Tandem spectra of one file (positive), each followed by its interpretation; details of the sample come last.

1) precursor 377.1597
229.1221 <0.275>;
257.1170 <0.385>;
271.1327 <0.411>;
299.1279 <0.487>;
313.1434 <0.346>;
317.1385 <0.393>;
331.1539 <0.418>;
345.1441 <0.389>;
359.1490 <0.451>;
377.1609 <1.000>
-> Composition C20H25O7+; not identified further. RT 346 s.
Assigned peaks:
m/z 229.1221 C15H17O2+
m/z 257.1170 C16H17O3+
m/z 271.1327 C17H19O3+
m/z 299.1279 C18H19O4+ (loss of C2H6O3)
m/z 313.1434 C19H21O4+ (loss of CH2O2 + H2O)
m/z 317.1385 C18H21O5+ (loss of C2H4O2)
m/z 331.1539 C19H23O5+ (loss of CH2O2)
m/z 359.1490 C20H23O6+ (loss of H2O)
m/z 377.1609 C20H25O7+ (precursor)

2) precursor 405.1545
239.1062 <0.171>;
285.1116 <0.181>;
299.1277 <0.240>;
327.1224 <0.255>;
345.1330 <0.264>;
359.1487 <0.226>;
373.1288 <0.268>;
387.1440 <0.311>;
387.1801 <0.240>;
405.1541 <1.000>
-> Composition C21H25O8+; not identified further. RT 361 s.
Assigned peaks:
m/z 239.1062 C16H15O2+
m/z 285.1116 C17H17O4+
m/z 299.1277 C18H19O4+
m/z 327.1224 C19H19O5+ (loss of C2H6O3)
m/z 345.1330 C19H21O6+ (loss of C2H4O2)
m/z 359.1487 C20H23O6+ (loss of CH2O2)
m/z 387.1440 C21H23O7+ (loss of H2O)
m/z 405.1541 C21H25O8+ (precursor)

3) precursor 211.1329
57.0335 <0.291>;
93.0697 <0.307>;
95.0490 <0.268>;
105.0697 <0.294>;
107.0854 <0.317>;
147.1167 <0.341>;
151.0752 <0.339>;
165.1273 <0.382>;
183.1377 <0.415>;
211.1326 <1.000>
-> Likely formula C12H18O3 ([M+H]+, ion C12H19O3+). RT 340 s.
Assigned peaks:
m/z 57.0335 C3H5O+
m/z 93.0697 C7H9+
m/z 95.0490 C6H7O+
m/z 105.0697 C8H9+
m/z 107.0854 C8H11+
m/z 147.1167 C11H15+ (loss of CH2O2 + H2O)
m/z 151.0752 C9H11O2+ (loss of C3H8O)
m/z 165.1273 C11H17O+ (loss of CH2O2)
m/z 183.1377 C11H19O2+ (loss of CO)
m/z 211.1326 C12H19O3+ (precursor)

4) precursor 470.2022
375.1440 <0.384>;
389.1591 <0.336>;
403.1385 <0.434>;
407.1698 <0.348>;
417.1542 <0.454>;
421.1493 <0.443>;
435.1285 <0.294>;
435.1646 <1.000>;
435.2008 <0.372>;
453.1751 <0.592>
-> Composition C22H32NO10+; not identified further. RT 349 s.
Assigned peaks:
m/z 375.1440 C20H23O7+ (loss of C2H9NO3)
m/z 389.1591 C21H25O7+ (loss of CH7NO3)
m/z 403.1385 C21H23O8+ (loss of CH9NO2)
m/z 407.1698 C21H27O8+ (loss of CH5NO2)
m/z 417.1542 C22H25O8+ (loss of 2 H2O + NH3)
m/z 421.1493 C21H25O9+ (loss of CH7NO)
m/z 435.1646 C22H27O9+ (loss of H2O + NH3)
m/z 453.1751 C22H29O10+ (loss of NH3)

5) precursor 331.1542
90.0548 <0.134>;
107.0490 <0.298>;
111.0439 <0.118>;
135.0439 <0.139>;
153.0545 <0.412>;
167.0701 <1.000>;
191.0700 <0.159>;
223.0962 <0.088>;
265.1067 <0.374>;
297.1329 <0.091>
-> Composition C19H23O5+; not identified further. RT 340 s.
Assigned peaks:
m/z 107.0490 C7H7O+
m/z 111.0439 C6H7O2+
m/z 135.0439 C8H7O2+
m/z 153.0545 C8H9O3+
m/z 167.0701 C9H11O3+
m/z 191.0700 C11H11O3+
m/z 223.0962 C12H15O4+
m/z 265.1067 C14H17O5+ (loss of C5H6)

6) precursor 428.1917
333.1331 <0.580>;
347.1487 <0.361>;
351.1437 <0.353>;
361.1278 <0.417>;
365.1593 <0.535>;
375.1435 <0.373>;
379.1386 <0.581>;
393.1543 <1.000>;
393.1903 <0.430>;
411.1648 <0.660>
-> Likely formula C20H26O9 ([M+NH4]+, ion C20H30NO9+). RT 363 s.
Assigned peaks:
m/z 333.1331 C18H21O6+ (loss of C2H9NO3)
m/z 347.1487 C19H23O6+ (loss of CH7NO3)
m/z 351.1437 C18H23O7+ (loss of C2H7NO2)
m/z 361.1278 C19H21O7+ (loss of CH9NO2)
m/z 365.1593 C19H25O7+ (loss of CH5NO2)
m/z 375.1435 C20H23O7+ (loss of 2 H2O + NH3)
m/z 379.1386 C19H23O8+ (loss of CH7NO)
m/z 393.1543 C20H25O8+ (loss of H2O + NH3)
m/z 411.1648 C20H27O9+ (loss of NH3)

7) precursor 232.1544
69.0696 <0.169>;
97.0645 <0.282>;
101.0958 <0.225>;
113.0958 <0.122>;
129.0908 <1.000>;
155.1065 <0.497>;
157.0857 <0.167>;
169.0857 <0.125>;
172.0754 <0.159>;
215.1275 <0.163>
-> Likely formula C11H18O4 ([M+NH4]+, ion C11H22NO4+). RT 353 s.
Assigned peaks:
m/z 69.0696 C5H9+
m/z 97.0645 C6H9O+
m/z 101.0958 C6H13O+
m/z 113.0958 C7H13O+
m/z 129.0908 C7H13O2+
m/z 155.1065 C9H15O2+ (loss of C2H7NO2)
m/z 157.0857 C8H13O3+ (loss of C3H9NO)
m/z 169.0857 C9H13O3+ (loss of C2H9NO)
m/z 215.1275 C11H19O4+ (loss of NH3)

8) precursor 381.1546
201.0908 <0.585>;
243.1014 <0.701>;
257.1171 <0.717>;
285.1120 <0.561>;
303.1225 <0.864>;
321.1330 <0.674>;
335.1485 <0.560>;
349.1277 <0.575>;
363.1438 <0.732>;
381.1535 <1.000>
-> Composition C19H25O8+; not identified further. RT 343 s.
Assigned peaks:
m/z 201.0908 C13H13O2+
m/z 243.1014 C15H15O3+
m/z 257.1171 C16H17O3+
m/z 285.1120 C17H17O4+ (loss of C2H8O4)
m/z 303.1225 C17H19O5+ (loss of C2H6O3)
m/z 321.1330 C17H21O6+ (loss of C2H4O2)
m/z 335.1485 C18H23O6+ (loss of CH2O2)
m/z 349.1277 C18H21O7+ (loss of CH4O)
m/z 363.1438 C19H23O7+ (loss of H2O)
m/z 381.1535 C19H25O8+ (precursor)

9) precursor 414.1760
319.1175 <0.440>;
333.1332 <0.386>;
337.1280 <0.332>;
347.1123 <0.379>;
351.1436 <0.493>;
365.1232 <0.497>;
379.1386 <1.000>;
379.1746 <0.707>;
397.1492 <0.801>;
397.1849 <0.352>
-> Composition C19H28NO9+; not identified further. RT 345 s.
Assigned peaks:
m/z 319.1175 C17H19O6+ (loss of C2H9NO3)
m/z 333.1332 C18H21O6+ (loss of CH7NO3)
m/z 337.1280 C17H21O7+ (loss of C2H7NO2)
m/z 347.1123 C18H19O7+ (loss of CH9NO2)
m/z 351.1436 C18H23O7+ (loss of CH5NO2)
m/z 365.1232 C18H21O8+ (loss of CH7NO)
m/z 379.1386 C19H23O8+ (loss of H2O + NH3)
m/z 397.1492 C19H25O9+ (loss of NH3)

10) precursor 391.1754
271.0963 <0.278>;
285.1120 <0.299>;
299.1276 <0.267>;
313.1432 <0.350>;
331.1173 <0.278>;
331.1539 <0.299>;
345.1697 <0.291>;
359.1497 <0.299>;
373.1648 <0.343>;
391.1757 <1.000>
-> Composition C21H27O7+; not identified further. RT 360 s.
Assigned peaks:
m/z 271.0963 C16H15O4+
m/z 285.1120 C17H17O4+
m/z 299.1276 C18H19O4+ (loss of C3H8O3)
m/z 313.1432 C19H21O4+ (loss of C2H6O3)
m/z 331.1173 C18H19O6+ (loss of C3H8O)
m/z 331.1539 C19H23O5+ (loss of C2H4O2)
m/z 345.1697 C20H25O5+ (loss of CH2O2)
m/z 373.1648 C21H25O6+ (loss of H2O)
m/z 391.1757 C21H27O7+ (precursor)

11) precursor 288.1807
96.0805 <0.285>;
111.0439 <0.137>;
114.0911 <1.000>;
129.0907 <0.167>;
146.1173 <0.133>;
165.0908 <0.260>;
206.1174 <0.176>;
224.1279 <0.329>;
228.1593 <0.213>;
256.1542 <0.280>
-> Likely formula C14H25NO5 ([M+H]+, ion C14H26NO5+). Class: Fatty Acyls. RT 352 s.
Assigned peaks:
m/z 96.0805 C6H10N+
m/z 111.0439 C6H7O2+
m/z 114.0911 C6H12NO+
m/z 129.0907 C7H13O2+
m/z 146.1173 C7H16NO2+
m/z 206.1174 C12H16NO2+ (loss of C2H10O3)
m/z 224.1279 C12H18NO3+ (loss of C2H8O2)
m/z 228.1593 C12H22NO3+ (loss of C2H4O2)
m/z 256.1542 C13H22NO4+ (loss of CH4O)
Candidates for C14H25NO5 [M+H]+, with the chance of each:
COC(=O)CCCCCNC(=O)CCCCCC(=O)O (in silico): 10%
COC(=O)CCCCCNC(=O)CCCCC(=O)OC (in silico): 5%
not listed: 85%

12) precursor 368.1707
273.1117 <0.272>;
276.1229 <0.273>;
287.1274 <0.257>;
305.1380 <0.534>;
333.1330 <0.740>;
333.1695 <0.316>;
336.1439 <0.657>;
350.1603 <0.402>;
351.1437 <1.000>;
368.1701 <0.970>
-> Composition C18H26NO7+; not identified further. RT 339 s.
Assigned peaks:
m/z 273.1117 C16H17O4+ (loss of C2H9NO3)
m/z 276.1229 C15H18NO4+ (loss of C3H8O3)
m/z 287.1274 C17H19O4+ (loss of CH7NO3)
m/z 305.1380 C17H21O5+ (loss of CH5NO2)
m/z 333.1330 C18H21O6+ (loss of H2O + NH3)
m/z 336.1439 C17H22NO6+ (loss of CH4O)
m/z 351.1437 C18H23O7+ (loss of NH3)
m/z 368.1701 C18H26NO7+ (precursor)

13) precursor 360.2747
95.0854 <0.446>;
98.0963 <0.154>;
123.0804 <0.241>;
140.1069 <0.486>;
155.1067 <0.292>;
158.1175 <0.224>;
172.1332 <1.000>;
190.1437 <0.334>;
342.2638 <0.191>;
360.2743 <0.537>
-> Likely formula C19H37NO5 ([M+H]+, ion C19H38NO5+). RT 348 s.
Assigned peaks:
m/z 95.0854 C7H11+
m/z 98.0963 C6H12N+
m/z 123.0804 C8H11O+
m/z 140.1069 C8H14NO+
m/z 155.1067 C9H15O2+
m/z 158.1175 C8H16NO2+
m/z 172.1332 C9H18NO2+
m/z 190.1437 C9H20NO3+
m/z 342.2638 C19H36NO4+ (loss of H2O)
m/z 360.2743 C19H38NO5+ (precursor)

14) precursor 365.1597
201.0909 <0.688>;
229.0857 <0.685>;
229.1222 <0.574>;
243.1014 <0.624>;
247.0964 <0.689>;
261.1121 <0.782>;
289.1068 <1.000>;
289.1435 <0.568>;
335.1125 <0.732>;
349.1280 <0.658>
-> Likely formula C19H24O7 ([M+H]+, ion C19H25O7+). RT 345 s.
Assigned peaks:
m/z 201.0909 C13H13O2+
m/z 229.0857 C14H13O3+
m/z 229.1222 C15H17O2+
m/z 243.1014 C15H15O3+
m/z 247.0964 C14H15O4+
m/z 261.1121 C15H17O4+
m/z 289.1068 C16H17O5+ (loss of C3H8O2)
m/z 289.1435 C17H21O4+ (loss of C2H4O3)
m/z 335.1125 C17H19O7+ (loss of C2H6)
m/z 349.1280 C18H21O7+ (loss of CH4)

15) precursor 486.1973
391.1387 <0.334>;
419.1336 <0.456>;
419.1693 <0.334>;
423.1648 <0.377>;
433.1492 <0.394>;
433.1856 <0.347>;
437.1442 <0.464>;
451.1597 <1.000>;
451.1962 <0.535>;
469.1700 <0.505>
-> Likely formula C22H28O11 ([M+NH4]+, ion C22H32NO11+). RT 346 s.
Assigned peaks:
m/z 391.1387 C20H23O8+ (loss of C2H9NO3)
m/z 419.1336 C21H23O9+ (loss of CH9NO2)
m/z 423.1648 C21H27O9+ (loss of CH5NO2)
m/z 433.1492 C22H25O9+ (loss of 2 H2O + NH3)
m/z 437.1442 C21H25O10+ (loss of CH7NO)
m/z 451.1597 C22H27O10+ (loss of H2O + NH3)
m/z 469.1700 C22H29O11+ (loss of NH3)

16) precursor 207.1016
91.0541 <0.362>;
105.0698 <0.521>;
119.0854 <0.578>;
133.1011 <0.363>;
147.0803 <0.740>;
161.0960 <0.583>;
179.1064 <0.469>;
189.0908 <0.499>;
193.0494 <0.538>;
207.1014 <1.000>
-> Composition C12H15O3+; not identified further. RT 359 s.
Assigned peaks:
m/z 91.0541 C7H7+
m/z 105.0698 C8H9+
m/z 119.0854 C9H11+ (loss of C3H4O3)
m/z 133.1011 C10H13+ (loss of C2H2O3)
m/z 147.0803 C10H11O+ (loss of C2H4O2)
m/z 161.0960 C11H13O+ (loss of CH2O2)
m/z 179.1064 C11H15O2+ (loss of CO)
m/z 189.0908 C12H13O2+ (loss of H2O)
m/z 207.1014 C12H15O3+ (precursor)

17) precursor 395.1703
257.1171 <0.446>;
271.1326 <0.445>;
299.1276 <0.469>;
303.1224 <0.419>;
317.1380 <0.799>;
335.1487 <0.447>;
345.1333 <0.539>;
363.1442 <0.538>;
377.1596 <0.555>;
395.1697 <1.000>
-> Composition C20H27O8+; not identified further. RT 366 s.
Assigned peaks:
m/z 257.1171 C16H17O3+
m/z 271.1326 C17H19O3+
m/z 299.1276 C18H19O4+ (loss of C2H8O4)
m/z 303.1224 C17H19O5+ (loss of C3H8O3)
m/z 317.1380 C18H21O5+ (loss of C2H6O3)
m/z 335.1487 C18H23O6+ (loss of C2H4O2)
m/z 345.1333 C19H21O6+ (loss of CH6O2)
m/z 363.1442 C19H23O7+ (loss of CH4O)
m/z 377.1596 C20H25O7+ (loss of H2O)
m/z 395.1697 C20H27O8+ (precursor)

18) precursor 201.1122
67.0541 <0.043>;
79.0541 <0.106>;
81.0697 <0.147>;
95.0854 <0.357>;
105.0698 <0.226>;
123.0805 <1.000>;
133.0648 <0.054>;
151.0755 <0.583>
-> Composition C10H17O4+; not identified further. RT 342 s.
Assigned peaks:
m/z 67.0541 C5H7+
m/z 79.0541 C6H7+
m/z 81.0697 C6H9+
m/z 95.0854 C7H11+
m/z 105.0698 C8H9+ (loss of C2H8O4)
m/z 123.0805 C8H11O+ (loss of C2H6O3)
m/z 133.0648 C9H9O+ (loss of CH8O3)
m/z 151.0755 C9H11O2+ (loss of CH6O2)

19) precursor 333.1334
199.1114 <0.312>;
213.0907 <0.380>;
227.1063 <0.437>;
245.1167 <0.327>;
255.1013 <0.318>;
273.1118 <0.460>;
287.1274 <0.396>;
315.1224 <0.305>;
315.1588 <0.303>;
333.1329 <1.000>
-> Composition C18H21O6+; not identified further. RT 340 s.
Assigned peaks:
m/z 199.1114 C14H15O+
m/z 213.0907 C14H13O2+
m/z 227.1063 C15H15O2+
m/z 245.1167 C15H17O3+ (loss of C3H4O3)
m/z 255.1013 C16H15O3+ (loss of C2H6O3)
m/z 273.1118 C16H17O4+ (loss of C2H4O2)
m/z 287.1274 C17H19O4+ (loss of CH2O2)
m/z 315.1224 C18H19O5+ (loss of H2O)
m/z 333.1329 C18H21O6+ (precursor)

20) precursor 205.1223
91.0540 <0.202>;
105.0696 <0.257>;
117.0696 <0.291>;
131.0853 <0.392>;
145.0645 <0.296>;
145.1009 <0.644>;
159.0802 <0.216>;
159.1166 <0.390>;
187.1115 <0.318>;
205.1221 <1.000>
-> Composition C13H17O2+; not identified further. RT 368 s.
Assigned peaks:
m/z 91.0540 C7H7+
m/z 105.0696 C8H9+
m/z 117.0696 C9H9+ (loss of C4H8O2)
m/z 131.0853 C10H11+ (loss of C3H6O2)
m/z 145.0645 C10H9O+ (loss of C3H8O)
m/z 145.1009 C11H13+ (loss of C2H4O2)
m/z 159.0802 C11H11O+ (loss of C2H6O)
m/z 159.1166 C12H15+ (loss of CH2O2)
m/z 187.1115 C13H15O+ (loss of H2O)
m/z 205.1221 C13H17O2+ (precursor)

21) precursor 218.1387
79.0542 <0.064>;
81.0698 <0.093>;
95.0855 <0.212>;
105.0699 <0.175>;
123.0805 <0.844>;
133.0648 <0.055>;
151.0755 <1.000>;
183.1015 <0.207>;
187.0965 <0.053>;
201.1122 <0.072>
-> Composition C10H20NO4+; not identified further. RT 342 s.
Assigned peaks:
m/z 79.0542 C6H7+
m/z 81.0698 C6H9+
m/z 95.0855 C7H11+
m/z 105.0699 C8H9+
m/z 123.0805 C8H11O+ (loss of C2H9NO3)
m/z 133.0648 C9H9O+ (loss of CH11NO3)
m/z 151.0755 C9H11O2+ (loss of CH9NO2)
m/z 183.1015 C10H15O3+ (loss of H2O + NH3)
m/z 187.0965 C9H15O4+ (loss of CH5N)
m/z 201.1122 C10H17O4+ (loss of NH3)

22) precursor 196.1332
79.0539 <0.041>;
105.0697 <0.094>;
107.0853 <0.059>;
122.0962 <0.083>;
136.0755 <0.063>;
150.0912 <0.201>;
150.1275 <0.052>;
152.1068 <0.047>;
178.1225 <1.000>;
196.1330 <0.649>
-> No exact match. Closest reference: 2-(4-Hydroxy-3-morpholinyl)-2-cyclohexen-1-one, O=C1CCC=CC1C1COCCN1O ([M+H]+ 198.1125), shifted by -1.9793 (+CH2 -O). Ion C11H18NO2+, neutral C11H17NO2. The scaffold is a hypothesis. RT 346 s.
Assigned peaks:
m/z 79.0539 C6H7+
m/z 105.0697 C8H9+ (loss of C3H9NO2)
m/z 107.0853 C8H11+ (loss of C3H7NO2)
m/z 122.0962 C8H12N+ (loss of C3H6O2)
m/z 150.0912 C9H12NO+ (loss of C2H6O)
m/z 150.1275 C10H16N+ (loss of CH2O2)
m/z 152.1068 C9H14NO+ (loss of C2H4O)
m/z 178.1225 C11H16NO+ (loss of H2O)
m/z 196.1330 C11H18NO2+ (precursor)

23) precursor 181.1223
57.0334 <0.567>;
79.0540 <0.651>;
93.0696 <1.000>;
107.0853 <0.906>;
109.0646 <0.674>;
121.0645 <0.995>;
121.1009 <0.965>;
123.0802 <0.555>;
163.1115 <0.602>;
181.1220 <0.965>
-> Composition C11H17O2+; not identified further. RT 364 s.
Assigned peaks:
m/z 57.0334 C3H5O+
m/z 79.0540 C6H7+
m/z 93.0696 C7H9+ (loss of C4H8O2)
m/z 107.0853 C8H11+ (loss of C3H6O2)
m/z 109.0646 C7H9O+ (loss of C4H8O)
m/z 121.0645 C8H9O+ (loss of C3H8O)
m/z 121.1009 C9H13+ (loss of C2H4O2)
m/z 123.0802 C8H11O+ (loss of C3H6O)
m/z 163.1115 C11H15O+ (loss of H2O)
m/z 181.1220 C11H17O2+ (precursor)

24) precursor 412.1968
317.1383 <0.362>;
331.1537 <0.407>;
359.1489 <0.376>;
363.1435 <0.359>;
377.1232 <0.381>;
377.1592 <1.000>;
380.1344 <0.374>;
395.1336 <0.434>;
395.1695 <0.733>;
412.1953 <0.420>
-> Likely formula C20H26O8 ([M+NH4]+, ion C20H30NO8+). RT 339 s.
Assigned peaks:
m/z 317.1383 C18H21O5+ (loss of C2H9NO3)
m/z 331.1537 C19H23O5+ (loss of CH7NO3)
m/z 359.1489 C20H23O6+ (loss of 2 H2O + NH3)
m/z 363.1435 C19H23O7+ (loss of CH7NO)
m/z 377.1592 C20H25O7+ (loss of H2O + NH3)
m/z 395.1695 C20H27O8+ (loss of NH3)
m/z 412.1953 C20H30NO8+ (precursor)

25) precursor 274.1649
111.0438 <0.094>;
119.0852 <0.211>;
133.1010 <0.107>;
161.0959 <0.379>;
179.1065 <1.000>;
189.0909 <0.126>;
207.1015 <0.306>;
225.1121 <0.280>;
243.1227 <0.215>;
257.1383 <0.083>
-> Composition C13H24NO5+; not identified further. RT 352 s.
Assigned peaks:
m/z 111.0438 C6H7O2+
m/z 119.0852 C9H11+
m/z 133.1010 C10H13+
m/z 161.0959 C11H13O+
m/z 179.1065 C11H15O2+ (loss of C2H9NO3)
m/z 189.0909 C12H13O2+ (loss of CH11NO3)
m/z 207.1015 C12H15O3+ (loss of CH9NO2)
m/z 225.1121 C12H17O4+ (loss of CH7NO)
m/z 243.1227 C12H19O5+ (loss of CH5N)
m/z 257.1383 C13H21O5+ (loss of NH3)

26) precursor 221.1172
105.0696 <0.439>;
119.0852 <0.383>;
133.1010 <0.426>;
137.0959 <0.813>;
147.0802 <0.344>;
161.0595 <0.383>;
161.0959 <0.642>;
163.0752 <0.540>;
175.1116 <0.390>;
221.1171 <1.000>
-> Composition C13H17O3+; not identified further. RT 360 s.
Assigned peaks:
m/z 105.0696 C8H9+
m/z 119.0852 C9H11+
m/z 133.1010 C10H13+ (loss of C3H4O3)
m/z 137.0959 C9H13O+ (loss of C4H4O2)
m/z 147.0802 C10H11O+ (loss of C3H6O2)
m/z 161.0595 C10H9O2+ (loss of C3H8O)
m/z 161.0959 C11H13O+ (loss of C2H4O2)
m/z 163.0752 C10H11O2+ (loss of C3H6O)
m/z 175.1116 C12H15O+ (loss of CH2O2)
m/z 221.1171 C13H17O3+ (precursor)

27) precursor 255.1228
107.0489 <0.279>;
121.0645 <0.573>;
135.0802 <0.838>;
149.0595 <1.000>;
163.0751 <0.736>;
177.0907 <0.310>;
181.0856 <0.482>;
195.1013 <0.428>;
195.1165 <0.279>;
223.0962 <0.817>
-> Likely formula C13H18O5 ([M+H]+, ion C13H19O5+). RT 350 s.
Assigned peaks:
m/z 107.0489 C7H7O+
m/z 121.0645 C8H9O+
m/z 135.0802 C9H11O+
m/z 149.0595 C9H9O2+
m/z 163.0751 C10H11O2+ (loss of C3H8O3)
m/z 177.0907 C11H13O2+ (loss of C2H6O3)
m/z 181.0856 C10H13O3+ (loss of C3H6O2)
m/z 195.1013 C11H15O3+ (loss of C2H4O2)
m/z 223.0962 C12H15O4+ (loss of CH4O)

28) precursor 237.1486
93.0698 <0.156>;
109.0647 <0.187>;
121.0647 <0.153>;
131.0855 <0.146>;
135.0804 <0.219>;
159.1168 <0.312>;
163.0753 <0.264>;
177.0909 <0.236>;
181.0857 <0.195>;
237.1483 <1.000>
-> Composition C14H21O3+; not identified further. RT 351 s.
Assigned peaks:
m/z 93.0698 C7H9+
m/z 109.0647 C7H9O+
m/z 121.0647 C8H9O+
m/z 131.0855 C10H11+
m/z 135.0804 C9H11O+
m/z 159.1168 C12H15+ (loss of C2H6O3)
m/z 163.0753 C10H11O2+ (loss of C4H10O)
m/z 177.0909 C11H13O2+ (loss of C3H8O)
m/z 181.0857 C10H13O3+ (loss of C4H8)
m/z 237.1483 C14H21O3+ (precursor)

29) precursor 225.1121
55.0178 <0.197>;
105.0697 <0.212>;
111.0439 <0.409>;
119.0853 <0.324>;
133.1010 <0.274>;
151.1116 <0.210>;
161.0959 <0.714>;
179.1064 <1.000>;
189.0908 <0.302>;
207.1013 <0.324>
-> Composition C12H17O4+; not identified further. RT 358 s.
Assigned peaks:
m/z 55.0178 C3H3O+
m/z 105.0697 C8H9+
m/z 111.0439 C6H7O2+
m/z 119.0853 C9H11+
m/z 133.1010 C10H13+ (loss of C2H4O4)
m/z 151.1116 C10H15O+ (loss of C2H2O3)
m/z 161.0959 C11H13O+ (loss of CH2O2 + H2O)
m/z 179.1064 C11H15O2+ (loss of CH2O2)
m/z 189.0908 C12H13O2+ (loss of 2 H2O)
m/z 207.1013 C12H15O3+ (loss of H2O)

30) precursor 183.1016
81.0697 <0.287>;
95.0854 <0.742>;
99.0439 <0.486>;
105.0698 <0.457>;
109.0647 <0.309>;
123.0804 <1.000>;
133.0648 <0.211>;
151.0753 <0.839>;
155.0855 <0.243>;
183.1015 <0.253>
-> Composition C10H15O3+; not identified further. RT 351 s.
Assigned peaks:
m/z 81.0697 C6H9+
m/z 95.0854 C7H11+ (loss of C3H4O3)
m/z 99.0439 C5H7O2+ (loss of C5H8O)
m/z 105.0698 C8H9+ (loss of C2H6O3)
m/z 109.0647 C7H9O+ (loss of C3H6O2)
m/z 123.0804 C8H11O+ (loss of C2H4O2)
m/z 133.0648 C9H9O+ (loss of CH6O2)
m/z 151.0753 C9H11O2+ (loss of CH4O)
m/z 183.1015 C10H15O3+ (precursor)

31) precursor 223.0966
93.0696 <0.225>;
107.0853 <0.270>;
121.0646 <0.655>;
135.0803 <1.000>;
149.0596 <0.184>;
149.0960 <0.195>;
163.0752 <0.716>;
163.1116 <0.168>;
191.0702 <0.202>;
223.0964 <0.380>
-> Composition C12H15O4+; not identified further. RT 344 s.
Assigned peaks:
m/z 93.0696 C7H9+
m/z 107.0853 C8H11+
m/z 121.0646 C8H9O+
m/z 135.0803 C9H11O+ (loss of C3H4O3)
m/z 149.0596 C9H9O2+ (loss of C3H6O2)
m/z 149.0960 C10H13O+ (loss of C2H2O3)
m/z 163.0752 C10H11O2+ (loss of C2H4O2)
m/z 191.0702 C11H11O3+ (loss of CH4O)
m/z 223.0964 C12H15O4+ (precursor)

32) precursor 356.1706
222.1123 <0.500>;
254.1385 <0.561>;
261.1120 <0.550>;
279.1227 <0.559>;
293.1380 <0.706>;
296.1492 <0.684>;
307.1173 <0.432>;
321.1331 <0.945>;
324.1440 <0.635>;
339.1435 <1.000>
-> Composition C17H26NO7+; not identified further. RT 360 s.
Assigned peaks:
m/z 222.1123 C12H16NO3+
m/z 254.1385 C13H20NO4+
m/z 261.1120 C15H17O4+ (loss of C2H9NO3)
m/z 279.1227 C15H19O5+ (loss of C2H7NO2)
m/z 293.1380 C16H21O5+ (loss of CH5NO2)
m/z 296.1492 C15H22NO5+ (loss of C2H4O2)
m/z 307.1173 C16H19O6+ (loss of CH7NO)
m/z 321.1331 C17H21O6+ (loss of H2O + NH3)
m/z 324.1440 C16H22NO6+ (loss of CH4O)
m/z 339.1435 C17H23O7+ (loss of NH3)

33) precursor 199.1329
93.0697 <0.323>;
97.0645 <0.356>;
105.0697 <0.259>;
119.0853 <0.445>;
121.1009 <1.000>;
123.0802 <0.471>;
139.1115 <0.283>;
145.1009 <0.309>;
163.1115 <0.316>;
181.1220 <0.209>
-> Likely formula C11H18O3 ([M+H]+, ion C11H19O3+). RT 356 s.
Assigned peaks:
m/z 93.0697 C7H9+
m/z 97.0645 C6H9O+
m/z 105.0697 C8H9+ (loss of C3H10O3)
m/z 119.0853 C9H11+ (loss of C2H8O3)
m/z 121.1009 C9H13+ (loss of C2H6O3)
m/z 123.0802 C8H11O+ (loss of C3H8O2)
m/z 139.1115 C9H15O+ (loss of C2H4O2)
m/z 145.1009 C11H13+ (loss of 3 H2O)
m/z 163.1115 C11H15O+ (loss of 2 H2O)
m/z 181.1220 C11H17O2+ (loss of H2O)

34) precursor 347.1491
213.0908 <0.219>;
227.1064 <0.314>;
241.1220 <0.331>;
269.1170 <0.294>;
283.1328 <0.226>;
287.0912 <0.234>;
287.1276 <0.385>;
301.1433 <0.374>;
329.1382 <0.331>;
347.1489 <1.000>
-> Composition C19H23O6+; not identified further. RT 351 s.
Assigned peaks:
m/z 213.0908 C14H13O2+
m/z 227.1064 C15H15O2+
m/z 241.1220 C16H17O2+
m/z 269.1170 C17H17O3+ (loss of C2H6O3)
m/z 283.1328 C18H19O3+ (loss of CH2O2 + H2O)
m/z 287.0912 C16H15O5+ (loss of C3H8O)
m/z 287.1276 C17H19O4+ (loss of C2H4O2)
m/z 301.1433 C18H21O4+ (loss of CH2O2)
m/z 329.1382 C19H21O5+ (loss of H2O)
m/z 347.1489 C19H23O6+ (precursor)

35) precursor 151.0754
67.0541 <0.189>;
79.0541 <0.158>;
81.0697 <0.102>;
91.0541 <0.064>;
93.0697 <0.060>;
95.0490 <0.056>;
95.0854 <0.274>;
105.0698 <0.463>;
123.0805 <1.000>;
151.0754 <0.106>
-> Composition C9H11O2+; not identified further. RT 342 s.
Assigned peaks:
m/z 67.0541 C5H7+ (loss of C4H4O2)
m/z 79.0541 C6H7+ (loss of C3H4O2)
m/z 81.0697 C6H9+ (loss of C3H2O2)
m/z 91.0541 C7H7+ (loss of C2H4O2)
m/z 93.0697 C7H9+ (loss of C2H2O2)
m/z 95.0490 C6H7O+ (loss of C3H4O)
m/z 95.0854 C7H11+ (loss of C2O2)
m/z 105.0698 C8H9+ (loss of CH2O2)
m/z 123.0805 C8H11O+ (loss of CO)
m/z 151.0754 C9H11O2+ (precursor)

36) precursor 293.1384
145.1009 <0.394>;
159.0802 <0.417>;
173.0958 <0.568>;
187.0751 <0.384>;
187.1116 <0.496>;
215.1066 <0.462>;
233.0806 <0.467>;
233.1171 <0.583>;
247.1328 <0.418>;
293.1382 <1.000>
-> Composition C16H21O5+; not identified further. RT 349 s.
Assigned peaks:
m/z 145.1009 C11H13+
m/z 159.0802 C11H11O+
m/z 173.0958 C12H13O+
m/z 187.0751 C12H11O2+
m/z 187.1116 C13H15O+
m/z 215.1066 C14H15O2+ (loss of C2H6O3)
m/z 233.0806 C13H13O4+ (loss of C3H8O)
m/z 233.1171 C14H17O3+ (loss of C2H4O2)
m/z 247.1328 C15H19O3+ (loss of CH2O2)
m/z 293.1382 C16H21O5+ (precursor)

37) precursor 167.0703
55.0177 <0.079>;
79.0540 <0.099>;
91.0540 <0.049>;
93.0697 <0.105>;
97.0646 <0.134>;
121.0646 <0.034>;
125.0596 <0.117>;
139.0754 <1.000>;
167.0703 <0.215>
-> Composition C9H11O3+; not identified further. RT 363 s.
Assigned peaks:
m/z 55.0177 C3H3O+
m/z 79.0540 C6H7+ (loss of C3H4O3)
m/z 91.0540 C7H7+ (loss of C2H4O3)
m/z 93.0697 C7H9+ (loss of C2H2O3)
m/z 97.0646 C6H9O+ (loss of C3H2O2)
m/z 125.0596 C7H9O2+ (loss of C2H2O)
m/z 139.0754 C8H11O2+ (loss of CO)
m/z 167.0703 C9H11O3+ (precursor)

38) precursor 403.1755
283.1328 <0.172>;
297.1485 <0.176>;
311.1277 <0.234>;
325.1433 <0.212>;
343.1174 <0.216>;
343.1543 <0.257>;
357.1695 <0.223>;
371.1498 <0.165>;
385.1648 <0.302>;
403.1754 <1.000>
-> Composition C22H27O7+; not identified further. RT 369 s.
Assigned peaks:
m/z 283.1328 C18H19O3+
m/z 297.1485 C19H21O3+
m/z 311.1277 C19H19O4+ (loss of C3H8O3)
m/z 325.1433 C20H21O4+ (loss of C2H6O3)
m/z 343.1174 C19H19O6+ (loss of C3H8O)
m/z 343.1543 C20H23O5+ (loss of C2H4O2)
m/z 357.1695 C21H25O5+ (loss of CH2O2)
m/z 385.1648 C22H25O6+ (loss of H2O)
m/z 403.1754 C22H27O7+ (precursor)

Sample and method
MS platform: Orbitrap Fusion Lumos
Study design: Interlaboratory comparison of LC-MS analysis of marine dissolved organic matter and algal (Synechococcus) extracts. Samples are algal extract (A), marine DOM matrix (M) and mixtures of the two at different ratios, run in replicates alongside blanks and a QC mix.
Method: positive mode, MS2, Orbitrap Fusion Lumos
Material: marine dissolved organic matter
Dataset: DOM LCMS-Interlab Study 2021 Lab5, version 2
